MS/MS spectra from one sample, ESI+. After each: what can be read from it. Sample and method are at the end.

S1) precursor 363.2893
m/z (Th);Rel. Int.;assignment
91.0549;213;C7H7+
93.0687;231;
95.0854;349;C7H11+
105.0709;401;C8H9+
107.0874;285;
109.1026;169;C8H13+
119.0854;360;C9H11+
121.1024;999;C9H13+
131.0863;549;C10H11+
133.1014;379;C10H13+
135.1173;307;C10H15+
145.1016;766;C11H13+
147.1190;303;
159.1150;411;
173.1326;251;C13H17+
187.1462;180;
247.2451;280;
285.2579;369;C21H33+ loss of C2H6O3
Level 3: related to the [M+H-H2O]+ ion of [12-hydroxy-6-(hydroxymethyl)-10-methyl-2-(4-methylpent-3-enyl)dodeca-2,6,10-trienyl] acetate, CC(=O)OCC(=CCCC(=CCCC(C)=CCO)CO)CCC=C(C)C, with +CH4 (+16.0313 Da). (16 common, 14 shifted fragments) That gives C23H39O3+. The link is tentative. Observed at 663 s.

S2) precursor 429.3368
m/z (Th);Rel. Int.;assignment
121.1025;61;C9H13+
137.1003;99;
149.1003;128;
151.0757;61;C9H11O2+
163.1127;163;C11H15O+
165.0924;999;C10H13O2+
166.0998;87;
177.0946;255;
177.1249;53;
178.0971;50;
189.1268;128;
189.1651;48;C14H21+
191.1044;205;
202.1033;50;
203.1055;150;
205.1265;148;
219.1380;77;C14H19O2+
231.1464;51;
Ion formula C28H45O3+; adduct and structure open. Observed at 678 s.

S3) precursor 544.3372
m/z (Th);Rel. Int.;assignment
104.1081;333;C5H14NO+
105.1111;31;
146.9827;197;C2H5NaO4P+
184.0750;191;
216.9793;21;
339.2898;176;
340.2926;45;
441.2334;36;
475.2098;26;
485.2634;999;C23H43NaO7P+ loss of C3H9N
486.2678;263;
487.2649;34;
504.3438;38;
505.3455;26;
544.3357;106;C26H52NNaO7P+ precursor
Ion formula C26H52NNaO7P+; adduct and structure open. Observed at 446 s.

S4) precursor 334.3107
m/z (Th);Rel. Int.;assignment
81.0734;145;
95.0855;219;C7H11+
96.0417;59;
98.0614;78;C5H8NO+
109.1027;94;C8H13+
112.0783;67;
123.1178;57;C9H15+
135.1142;63;
154.1224;143;C9H16NO+
166.1230;51;C10H16NO+
168.1440;78;
194.1539;48;C12H20NO+
196.1740;57;
218.8682;62;
219.2114;51;C16H27+
278.2615;65;
306.3193;59;C21H40N+ loss of CO
334.3139;999;C22H40NO+ precursor
Ion formula C22H40NO+; adduct and structure open. Observed at 724 s.

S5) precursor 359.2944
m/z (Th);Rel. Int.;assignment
93.0714;275;
95.0872;221;C7H11+
107.0858;598;C8H11+
109.1032;433;
121.1020;541;C9H13+
133.1043;171;
135.1184;999;C10H15+
147.1177;198;C11H15+
149.1323;594;C11H17+
159.1175;167;C12H15+
161.1327;206;C12H17+
163.1485;277;C12H19+
175.1512;144;
177.1271;134;C12H17O+
187.1491;125;C14H19+
195.1384;245;C12H19O2+
203.1809;129;C15H23+
359.2957;168;C24H39O2+ precursor
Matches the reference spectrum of Lithocholic acid. Formula C24H40O3, ion [M+H-H2O]+, structure CC(CCC(=O)O)C1CCC2C3CCC4CC(O)CCC4(C)C3CCC12C. Observed at 470 s.

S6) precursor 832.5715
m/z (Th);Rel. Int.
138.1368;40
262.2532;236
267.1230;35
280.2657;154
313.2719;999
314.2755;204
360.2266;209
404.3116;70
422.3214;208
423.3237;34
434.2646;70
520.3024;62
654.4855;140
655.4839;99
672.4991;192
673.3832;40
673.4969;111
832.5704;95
No confident match or formula. Observed at 796 s.

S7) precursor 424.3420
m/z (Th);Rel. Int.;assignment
85.0300;709;C4H5O2+
95.0844;87;
105.0690;86;
109.1022;155;C8H13+
111.0830;188;
119.0860;97;C9H11+
121.1019;112;C9H13+
123.1173;104;C9H15+
133.1008;80;C10H13+
144.1047;273;
147.1188;100;C11H15+
149.1307;100;
159.1149;94;
161.1366;144;
163.1489;105;C12H19+
175.1495;85;C13H19+
189.1677;87;
424.3412;999;C25H46NO4+ precursor
Ion formula C25H46NO4+; adduct and structure open. Observed at 453 s.

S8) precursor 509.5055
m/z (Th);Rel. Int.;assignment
123.0416;59;
166.0875;59;
170.9893;56;
191.0057;71;
226.2167;67;C14H28NO+
227.2159;55;
253.2649;125;C16H33N2+
254.2472;647;C16H32NO+
255.2516;139;
271.2718;129;
281.2951;90;C18H37N2+
282.1349;71;
282.2817;999;C18H36NO+
283.2836;323;
299.2993;86;
310.3255;80;
339.1858;98;
509.5024;59;C32H65N2O2+ precursor
Likely formula C32H64N2O2 ([M+H]+, ion C32H65N2O2+). Observed at 1002 s.
Structure candidates for C32H64N2O2 [M+H]+, most likely first: N-[2-(tetradecanoylamino)ethyl]hexadecanamide, CCCCCCCCCCCCCCCC(=O)NCCNC(=O)CCCCCCCCCCCCC: 50%; not listed: 50%

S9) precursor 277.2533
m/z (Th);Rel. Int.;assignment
81.0694;40;
91.0567;42;
93.0756;32;
95.0497;999;C6H7O+
95.0871;66;C7H11+
96.0539;121;
105.0716;130;C8H9+
106.0776;34;
107.0815;32;
108.0956;28;
110.0702;29;
119.0862;52;C9H11+
121.1009;63;C9H13+
135.1195;45;
201.0528;37;
219.0573;73;
Ion formula C19H33O+; adduct and structure open. Observed at 662 s.
Structure candidates for C19H32O [M+H]+, most likely first: 2-pentadec-14-enylfuran, C=CCCCCCCCCCCCCCc1ccco1: 11%; not listed: 89%

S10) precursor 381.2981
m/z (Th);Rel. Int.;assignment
81.0617;52;
93.0707;153;C7H9+
95.0489;325;C6H7O+
98.9767;102;
109.0694;83;
113.0608;999;C6H9O2+
118.0822;57;
131.0852;59;C10H11+
133.1033;54;
149.1332;61;C11H17+
202.9073;54;
247.9333;77;
285.2551;51;
303.2715;156;C21H35O+ loss of H7NaO3
321.2681;80;
381.2962;815;C21H42NaO4+ precursor
Likely formula C21H42O4 ([M+Na]+, ion C21H42NaO4+). Likely class: Fatty Acyls. This ion alone may not settle the call. Observed at 690 s.

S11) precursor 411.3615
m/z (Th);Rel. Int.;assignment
109.1014;629;C8H13+
119.0866;373;C9H11+
121.1025;567;C9H13+
133.1023;579;C10H13+
135.1172;485;C10H15+
147.1179;309;C11H15+
149.1339;542;C11H17+
161.1350;535;
173.1344;302;C13H17+
175.1489;999;C13H19+
177.1642;363;C13H21+
187.1509;503;
189.1654;353;C14H21+
191.1808;543;C14H23+
201.1661;323;C15H21+
203.1802;668;C15H23+
215.1796;290;C16H23+
243.2094;335;
Ion formula C29H47O+; adduct and structure open. Observed at 658 s.

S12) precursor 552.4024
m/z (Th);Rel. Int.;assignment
104.1067;247;C5H14NO+
105.1011;36;
124.9993;85;C2H6O4P+
131.0434;33;
151.0743;34;
159.1023;33;
184.0745;999;C5H15NO4P+
185.0755;78;
186.0821;44;
258.1083;37;
259.1130;41;
349.2005;63;
367.2286;33;
369.3375;58;C23H45O3+
534.3987;47;C28H57NO6P+ loss of H2O
LPC 20:0, C28H58NO7P, [M+H]+; lysophosphatidylcholine by its class-specific fragments. The spectrum gives chain length, not branching or attachment site. Observed at 606 s.

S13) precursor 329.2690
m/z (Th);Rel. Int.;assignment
77.0333;33;
79.0554;73;C6H7+
81.0714;150;C6H9+
91.0556;36;C7H7+
93.0708;214;C7H9+
94.0763;56;
95.0863;999;C7H11+
96.0907;56;
107.0869;228;C8H11+
109.1013;513;C8H13+
110.1061;68;
121.1036;183;
123.1183;153;C9H15+
135.1173;147;C10H15+
137.1346;33;
149.1355;33;
240.2700;76;
251.2441;33;
[M+H]+ of C19H36O4. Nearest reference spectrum 1,2-dihydroxyheptadec-16-en-4-yl acetate, C=CCCCCCCCCCCCC(CC(O)CO)OC(C)=O; the fit is partial, so an isomer is as likely. Ambiguous: Avocadene 1-acetate fits too. Observed at 519 s.

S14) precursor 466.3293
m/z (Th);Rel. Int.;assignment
165.0894;55;
294.3159;999;C20H40N+
295.3189;191;
296.3180;27;
312.3249;229;
313.3303;46;
392.2964;35;C20H43NO4P+ loss of C3H6O2
448.3204;35;C23H47NO5P+ loss of H2O
466.3257;29;
Lipid LPE O-18:1 (C23H48NO6P, [M+H]+), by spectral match. The chain is known only by its carbons and double bonds. Observed at 530 s.

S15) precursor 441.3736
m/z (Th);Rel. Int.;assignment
95.0851;56;C7H11+
121.1027;70;C9H13+
133.0997;48;
135.1175;67;C10H15+
137.1343;47;C10H17+
149.0972;118;C10H13O+
161.1313;45;
163.1132;45;C11H15O+
173.1333;53;C13H17+
175.1485;56;C13H19+
177.1692;46;
189.1650;52;C14H21+
191.1813;67;C14H23+
233.1912;56;C16H25O+
235.1744;66;
287.2328;118;
423.3634;45;C30H47O+ loss of H2O
441.3728;999;C30H49O2+ precursor
Ion formula C30H49O2+; adduct and structure open. Observed at 774 s.
Structure candidates for C30H48O2 [M+H]+, most likely first: 11-oxo-alpha-amyrin, CC1CCC2(C)CCC3(C)C(=CC(=O)C4C5(C)CCC(O)C(C)(C)C5CCC43C)C2C1C: 22%; not listed: 78%

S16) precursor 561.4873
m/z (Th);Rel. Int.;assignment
95.0866;451;
97.1015;283;
109.1014;511;
119.0855;401;
121.1019;445;
123.1174;399;
133.1011;431;
135.1175;288;
137.1331;325;
147.1184;472;C11H15+
149.1331;397;C11H17+
161.1337;515;C12H17+
175.1492;520;C13H19+
179.1449;322;C12H19O+
189.1639;400;C14H21+
245.2263;999;C18H29+
263.2373;727;C18H31O+
561.4847;605;C36H65O4+ precursor
Level 3: C36H64O4 | [M+H]+ | *OC(CC=CCCCCCCCC(=O)O)CCCCCC with * = one 18:2 acyl chain or isomer. Double-bond position and branching are not determined. Observed at 647 s.

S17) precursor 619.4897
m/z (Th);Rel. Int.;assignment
321.2397;999;C18H34NaO3+
322.2427;200;
477.9884;26;
540.0050;70;
558.0153;24;
Ion formula C36H68NaO6+; adduct and structure open. Observed at 543 s.

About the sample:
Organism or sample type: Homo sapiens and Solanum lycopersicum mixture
Instrument: maXis
Sample metadata: material: mixture of human serum (NIST SRM 1950), human fecal extracts and tomato seedling extract; extract: 70/30 methanol/water, SPE Oasis HLB; serum percent: 75
Project: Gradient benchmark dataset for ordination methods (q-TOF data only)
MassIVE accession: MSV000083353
